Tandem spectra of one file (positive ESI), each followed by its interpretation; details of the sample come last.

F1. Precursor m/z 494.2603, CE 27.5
85.0292	0.24 <C4H5O2+>
95.0862	0.28 <C7H11+>
107.0861	0.35 <C8H11+>
109.1017	0.53 <C8H13+>
133.1016	0.33 <C10H13+>
135.1171	0.40 <C10H15+>
175.1485	0.56 <C13H19+>
177.1638	0.38 <C13H21+>
193.1591	0.76 <C13H21O+>
211.1695	1.00 <C13H23O2+>
Annotation: C22H40NO11+; most likely C22H36O11 as [M+NH4]+. No structure assigned. (p = 0.97).

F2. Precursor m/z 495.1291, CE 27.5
109.0630	0.15
153.0158	0.21
219.1382	0.14
311.0553	0.19 <C17H11O6+>
359.0914	0.15 <C22H15O5+>
363.0866	0.23 <C21H15O6+>
447.0717	0.34 <C24H15O9+ (loss of C2H8O)>
465.1190	0.35 <C25H21O9+ (loss of CH2O)>
477.1185	1.00 <C26H21O9+ (loss of H2O)>
495.1292	0.99 <C26H23O10+ precursor>
Annotation: C26H23O10+; most likely C26H22O10 as [M+H]+. No structure assigned. (p = 0.98).

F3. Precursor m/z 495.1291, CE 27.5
203.0340	0.02
237.0545	0.03
255.0648	0.02
258.0528	0.02
265.0499	0.03
286.0474	0.02
287.0553	0.04 <C15H11O6+>
311.0550	1.00 <C17H11O6+>
312.0589	0.02
451.1027	0.05 <C24H19O9+ (loss of C2H4O)>
Annotation: C26H23O10+; most likely C26H22O10 as [M+H]+. No structure assigned. (p = 0.97).
Possible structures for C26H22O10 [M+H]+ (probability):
- COc1cc(C2c3c(oc4cc(O)cc(O)c4c3=O)-c3cc(O)c(O)cc3C2CO)cc(OC)c1O (39%)
- COc1cc(C2c3cc(O)c(O)cc3-c3oc4cc(O)cc(O)c4c(=O)c3C2CO)cc(OC)c1O (in silico) (6%)
- COc1cc(C2Oc3c(O)cc(-c4cc(=O)c5c(O)cc(O)cc5o4)cc3C2CO)cc(OC)c1O (in silico) (3%)
- none of these (52%)

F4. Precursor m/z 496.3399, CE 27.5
57.0708	0.03
60.0817	0.18 <C3H10N+>
71.0738	0.08
86.0971	0.50 <C5H12N+>
98.9847	0.05 <H4O4P+>
104.1075	1.00 <C5H14NO+>
125.0001	0.29 <C2H6O4P+>
184.0735	0.91 <C5H15NO4P+>
478.3299	0.09 <C24H49NO6P+ (loss of H2O)>
496.3401	0.32 <C24H51NO7P+ precursor>
Annotation: Lipid: LPC 16:0 (C24H50NO7P, [M+H]+). The spectrum gives chain length, not branching or attachment site.

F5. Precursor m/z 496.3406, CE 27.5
60.0817	0.06 <C3H10N+>
71.0738	0.03
86.0972	0.30 <C5H12N+>
98.9847	0.03
104.1076	0.03
125.0002	0.21 <C2H6O4P+>
184.0736	1.00 <C5H15NO4P+>
478.3294	0.01
496.3403	0.02 <C24H51NO7P+ precursor>
Annotation: Level 3: LPC 16:0 | C24H50NO7P | [M+H]+. The spectrum gives chain length, not branching or attachment site.

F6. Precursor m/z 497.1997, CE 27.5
107.0858	0.05 <C8H11+>
121.1017	0.03 <C9H13+>
245.0635	0.06 <C8H14NaO7+>
249.1464	0.04 <C13H22NaO3+>
289.0533	0.54 <C9H14NaO9+>
411.1974	0.05
423.1249	0.04
453.2100	0.20 <C21H34NaO9+ (loss of CO2)>
479.1895	0.08 <C22H32NaO10+ (loss of H2O)>
497.2000	1.00 <C22H34NaO11+ precursor>
Annotation: C22H34NaO11+; most likely C22H34O11 as [M+Na]+. No structure assigned. (p = 0.98).

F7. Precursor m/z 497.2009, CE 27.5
69.0345	0.04 <C4H5O+>
107.0861	0.08 <C8H11+>
233.1028	0.07 <C10H17O6+>
245.0636	0.06 <C8H14NaO7+>
289.0533	0.24 <C9H14NaO9+>
291.1443	0.15 <C13H23O7+>
435.2003	0.05 <C21H32NaO8+ (loss of CH2O3)>
453.2106	0.16 <C21H34NaO9+ (loss of CO2)>
479.1893	0.23 <C22H32NaO10+ (loss of H2O)>
497.2000	1.00 <C22H34NaO11+ precursor>
Annotation: C22H34NaO11+; most likely C22H34O11 as [M+Na]+. No structure assigned. (p = 0.94).

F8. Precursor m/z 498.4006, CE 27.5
57.0708	0.33 <C4H9+>
71.0864	0.29 <C5H11+>
85.1019	0.22 <C6H13+>
89.0604	1.00 <C4H9O2+>
133.0862	0.48 <C6H13O3+>
177.1122	0.18 <C8H17O4+>
243.2325	0.09 <C15H31O2+>
313.2738	0.07
327.2018	0.09 <C14H31O8+>
481.3745	0.12 <C25H53O8+ (loss of NH3)>
Annotation: C25H56NO8+; most likely C25H52O8 as [M+NH4]+. No structure assigned. Likely class: Organooxygen compounds. (p = 0.98).
Possible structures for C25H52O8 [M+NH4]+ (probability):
- CCCCCCCCCCCOCCOCCOCCOCCOCCOCCOCCO (47%)
- none of these (53%)

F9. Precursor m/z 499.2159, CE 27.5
109.1018	0.03 <C8H13+>
127.0394	0.02 <C6H7O3+>
233.1516	0.02 <C13H22NaO2+>
245.0635	0.03 <C8H14NaO7+>
251.1628	0.08 <C13H24NaO3+>
289.0533	0.05 <C9H14NaO9+>
293.1607	0.06 <C13H25O7+>
413.2156	0.08 <C19H34NaO8+ (loss of C3H2O3)>
455.2261	0.22 <C21H36NaO9+ (loss of CO2)>
499.2155	1.00 <C22H36NaO11+ precursor>
Annotation: C22H36NaO11+; most likely C22H36O11 as [M+Na]+. No structure assigned. (p = 0.94).

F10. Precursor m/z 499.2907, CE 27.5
69.0343	0.35 <C4H5O+>
85.0291	1.00 <C4H5O2+>
97.0290	0.32 <C5H5O2+>
107.0860	0.42 <C8H11+>
121.1015	0.36 <C9H13+>
135.0806	0.68 <C9H11O+>
149.0963	0.38 <C10H13O+>
319.2266	0.38 <C20H31O3+>
337.2376	0.82 <C20H33O4+>
499.2897	0.44 <C26H43O9+ precursor>
Annotation: C26H43O9+; most likely C26H42O9 as [M+H]+. No structure assigned. (p = 0.91).

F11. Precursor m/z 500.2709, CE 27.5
70.0660	1.00
72.0816	0.18
81.0343	0.97 <C5H5O+>
83.0863	0.25 <C6H11+>
84.0815	0.19
91.0547	0.18 <C7H7+>
95.0498	0.37 <C6H7O+>
193.1227	0.81 <C12H17O2+>
267.1593	0.56 <C15H23O4+>
285.1697	0.78
Annotation: Ion formula C21H42NO12+; adduct and structure open. (p = 0.93).

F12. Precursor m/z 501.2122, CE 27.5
93.0705	0.08 <C7H9+>
119.0857	0.06 <C9H11+>
147.0806	0.30 <C10H11O+>
171.0811	0.06 <C12H11O+>
173.0964	0.07 <C12H13O+>
197.0966	0.10 <C14H13O+>
198.1041	0.08
211.1119	0.12 <C15H15O+>
212.1199	0.12 <C15H16O+•>
253.1591	1.00 <C18H21O+>
Annotation: Ion formula probably C27H33O9+. (p = 0.83).

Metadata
Source given for the study: Juncus setchuensis
Acquired on: Q Exactive
Dataset: Reference metabolome of Juncus setchuensis, several tissues, redundant spectra removed
